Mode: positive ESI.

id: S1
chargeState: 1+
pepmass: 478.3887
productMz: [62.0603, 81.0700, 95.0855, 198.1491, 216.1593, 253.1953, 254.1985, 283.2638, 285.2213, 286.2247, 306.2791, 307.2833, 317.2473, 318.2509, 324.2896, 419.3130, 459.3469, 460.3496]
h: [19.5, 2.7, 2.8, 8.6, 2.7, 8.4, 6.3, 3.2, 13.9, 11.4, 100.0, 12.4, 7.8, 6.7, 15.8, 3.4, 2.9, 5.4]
Ion formula C29H52NO4+; adduct and structure open. (p = 0.95). Retention time: 8.4 min.
Peak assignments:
- 62.0603 C2H8NO+
- 198.1491 C11H20NO2+
- 253.1953 C19H25+
- 306.2791 C20H36NO+ loss of C9H16O3
- 317.2473 C21H33O2+ loss of C8H19NO2
- 324.2896 C20H38NO2+ loss of C9H14O2

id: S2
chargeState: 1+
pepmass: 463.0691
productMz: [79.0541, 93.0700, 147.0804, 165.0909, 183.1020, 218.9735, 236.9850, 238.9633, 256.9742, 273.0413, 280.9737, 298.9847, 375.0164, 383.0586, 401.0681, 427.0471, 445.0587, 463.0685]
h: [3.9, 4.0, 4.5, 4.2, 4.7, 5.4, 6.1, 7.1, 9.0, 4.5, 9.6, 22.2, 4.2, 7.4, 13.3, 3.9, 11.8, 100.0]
Level 4: C14H13ClF2N8O6 | [M+H]+. Retention time: 1.5 min.
Peak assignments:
- 79.0541 C6H7+
- 93.0700 C7H9+
- 383.0586 C13H10ClF2N8O2+ loss of CH4O4
- 401.0681 C13H12ClF2N8O3+ loss of CH2O3
- 427.0471 C14H10ClF2N8O4+ loss of 2 H2O
- 445.0587 C14H12ClF2N8O5+ loss of H2O
- 463.0685 C14H14ClF2N8O6+ (precursor)

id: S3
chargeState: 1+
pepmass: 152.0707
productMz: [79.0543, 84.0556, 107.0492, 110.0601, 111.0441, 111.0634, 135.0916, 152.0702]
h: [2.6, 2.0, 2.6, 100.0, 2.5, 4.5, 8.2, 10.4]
[M+H]+ of C8H9NO2: Acetaminophen, CC(=O)Nc1ccc(O)cc1. (p = 0.90). Retention time: 1.3 min.
Structure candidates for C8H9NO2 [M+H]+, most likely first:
- Acetaminophen, CC(=O)Nc1ccc(O)cc1 (0.90)
- something else (0.10)
Peak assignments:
- 110.0601 C6H8NO+ loss of C2H2O
- 152.0702 C8H10NO2+ (precursor)

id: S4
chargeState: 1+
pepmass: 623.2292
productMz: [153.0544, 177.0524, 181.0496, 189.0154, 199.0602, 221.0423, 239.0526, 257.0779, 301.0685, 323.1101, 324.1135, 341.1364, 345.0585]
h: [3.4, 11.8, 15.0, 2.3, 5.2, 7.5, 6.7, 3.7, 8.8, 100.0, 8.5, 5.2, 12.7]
Ion formula C28H40NaO14+; adduct and structure open. (p = 0.94). Retention time: 3.7 min.
Peak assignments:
- 177.0524 C8H10NaO3+
- 181.0496 C9H9O4+
- 199.0602 C9H11O5+
- 221.0423 C9H10NaO5+
- 239.0526 C9H12NaO6+
- 301.0685 C14H14NaO6+
- 323.1101 C14H20NaO7+
- 341.1364 C18H22NaO5+
- 345.0585 C15H14NaO8+

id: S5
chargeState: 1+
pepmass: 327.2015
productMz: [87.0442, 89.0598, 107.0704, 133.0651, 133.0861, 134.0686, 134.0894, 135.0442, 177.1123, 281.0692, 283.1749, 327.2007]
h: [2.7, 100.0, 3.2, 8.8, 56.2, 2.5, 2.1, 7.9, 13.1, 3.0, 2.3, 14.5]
Ion formula C14H31O8+; adduct and structure open. Likely class: Organooxygen compounds. (p = 1.00). Retention time: 2.4 min.
Peak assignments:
- 89.0598 C4H9O2+
- 133.0651 C9H9O+ loss of C5H22O7
- 133.0861 C6H13O3+ loss of C8H18O5
- 135.0442 C8H7O2+ loss of C6H24O6
- 177.1123 C8H17O4+ loss of C6H14O4
- 327.2007 C14H31O8+ (precursor)

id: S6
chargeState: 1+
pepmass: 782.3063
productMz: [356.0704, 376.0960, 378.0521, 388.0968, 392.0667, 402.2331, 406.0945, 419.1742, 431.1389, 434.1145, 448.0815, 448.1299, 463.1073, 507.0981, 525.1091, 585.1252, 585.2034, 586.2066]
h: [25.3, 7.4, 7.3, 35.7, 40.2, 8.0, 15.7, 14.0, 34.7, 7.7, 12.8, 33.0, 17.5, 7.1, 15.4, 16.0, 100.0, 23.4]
Unassigned. Retention time: 4.8 min.

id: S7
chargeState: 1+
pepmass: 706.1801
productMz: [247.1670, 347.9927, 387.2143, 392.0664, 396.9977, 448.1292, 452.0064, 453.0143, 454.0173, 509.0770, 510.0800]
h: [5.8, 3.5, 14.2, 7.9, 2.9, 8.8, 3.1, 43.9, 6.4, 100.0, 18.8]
Formula only (level 4): C27H30F3N5O14, [M+H]+. Retention time: 4.5 min.
Peak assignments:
- 247.1670 C14H22F3+
- 392.0664 C9H13F3N5O9+
- 453.0143 C13H8F3N4O11+

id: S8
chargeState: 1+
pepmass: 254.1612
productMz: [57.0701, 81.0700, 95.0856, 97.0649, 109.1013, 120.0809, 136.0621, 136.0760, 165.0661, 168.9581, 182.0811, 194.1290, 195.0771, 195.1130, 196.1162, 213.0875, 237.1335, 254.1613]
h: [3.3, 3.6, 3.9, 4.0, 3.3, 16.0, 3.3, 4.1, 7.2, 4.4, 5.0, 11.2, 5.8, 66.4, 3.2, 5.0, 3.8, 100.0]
Ion formula probably C11H20N5O2+. (p = 0.58). Retention time: 0.4 min.
Peak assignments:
- 57.0701 C4H9+ loss of C7H11N5O2
- 81.0700 C6H9+ loss of C5H11N5O2
- 95.0856 C7H11+ loss of C4H9N5O2
- 97.0649 C6H9O+ loss of C5H11N5O
- 109.1013 C8H13+ loss of C3H7N5O2
- 120.0809 C8H10N+ loss of C3H10N4O2
- 136.0621 C5H6N5+ loss of C6H14O2
- 136.0760 C8H10NO+ loss of C3H10N4O
- 165.0661 C8H9N2O2+ loss of C3H11N3
- 194.1290 C10H16N3O+ loss of CH4N2O
- 195.1130 C10H15N2O2+ loss of CH5N3
- 254.1613 C11H20N5O2+ (precursor)

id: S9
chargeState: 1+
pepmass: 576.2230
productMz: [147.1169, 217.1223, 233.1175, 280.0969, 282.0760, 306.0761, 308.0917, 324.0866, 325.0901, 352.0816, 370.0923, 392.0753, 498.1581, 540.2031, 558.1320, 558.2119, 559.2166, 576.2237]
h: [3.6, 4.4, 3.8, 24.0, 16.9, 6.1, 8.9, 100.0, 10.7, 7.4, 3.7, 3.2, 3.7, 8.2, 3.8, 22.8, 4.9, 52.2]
Likely formula C32H33NO9 ([M+H]+, ion C32H34NO9+). (p = 0.75). Retention time: 5.4 min.
Peak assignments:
- 217.1223 C14H17O2+
- 280.0969 C17H14NO3+
- 282.0760 C16H12NO4+
- 306.0761 C18H12NO4+
- 308.0917 C18H14NO4+
- 324.0866 C18H14NO5+
- 352.0816 C19H14NO6+
- 540.2031 C32H30NO7+ loss of 2 H2O
- 558.2119 C32H32NO8+ loss of H2O
- 576.2237 C32H34NO9+ (precursor)

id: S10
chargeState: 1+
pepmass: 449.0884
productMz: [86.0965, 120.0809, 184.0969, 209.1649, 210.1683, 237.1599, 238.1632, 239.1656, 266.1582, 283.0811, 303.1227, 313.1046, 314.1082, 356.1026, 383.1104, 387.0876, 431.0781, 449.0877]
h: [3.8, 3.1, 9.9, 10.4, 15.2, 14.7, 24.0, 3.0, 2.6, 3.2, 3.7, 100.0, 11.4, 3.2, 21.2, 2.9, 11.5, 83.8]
Likely formula C19H22O9S ([M+Na]+, ion C19H22NaO9S+). This ion alone may not settle the call. (p = 0.91). Retention time: 3.6 min.
Peak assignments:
- 313.1046 C16H18NaO5+ loss of C3H4O4S
- 383.1104 C19H20NaO7+ loss of H2O2S
- 431.0781 C19H20NaO8S+ loss of H2O
- 449.0877 C19H22NaO9S+ (precursor)

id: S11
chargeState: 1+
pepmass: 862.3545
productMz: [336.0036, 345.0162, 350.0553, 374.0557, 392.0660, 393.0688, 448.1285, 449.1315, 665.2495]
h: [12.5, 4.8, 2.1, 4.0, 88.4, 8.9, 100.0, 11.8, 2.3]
Unassigned. Retention time: 4.6 min.

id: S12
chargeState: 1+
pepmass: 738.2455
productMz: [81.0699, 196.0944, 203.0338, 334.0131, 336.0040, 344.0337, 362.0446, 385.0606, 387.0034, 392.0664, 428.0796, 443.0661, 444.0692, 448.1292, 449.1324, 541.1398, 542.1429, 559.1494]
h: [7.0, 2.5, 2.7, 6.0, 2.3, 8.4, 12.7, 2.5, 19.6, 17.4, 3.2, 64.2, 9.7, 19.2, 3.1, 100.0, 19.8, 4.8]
Ion C30H44NO20+; neutral C30H40O20, RDBE 11; structure open. Retention time: 4.4 min.
Peak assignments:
- 81.0699 C6H9+
- 387.0034 C10H11O16+
- 392.0664 C10H18NO15+
- 443.0661 C14H19O16+
- 448.1292 C14H26NO15+
- 541.1398 C20H29O17+ loss of C10H15NO3
- 559.1494 C20H31O18+ loss of C10H13NO2

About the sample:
Organism or sample type: Alternaria
Instrument: Q Exactive
Sample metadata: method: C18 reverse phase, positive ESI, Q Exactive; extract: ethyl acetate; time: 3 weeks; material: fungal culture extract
Title: Chemical and Genetic Fungal Diversity
MassIVE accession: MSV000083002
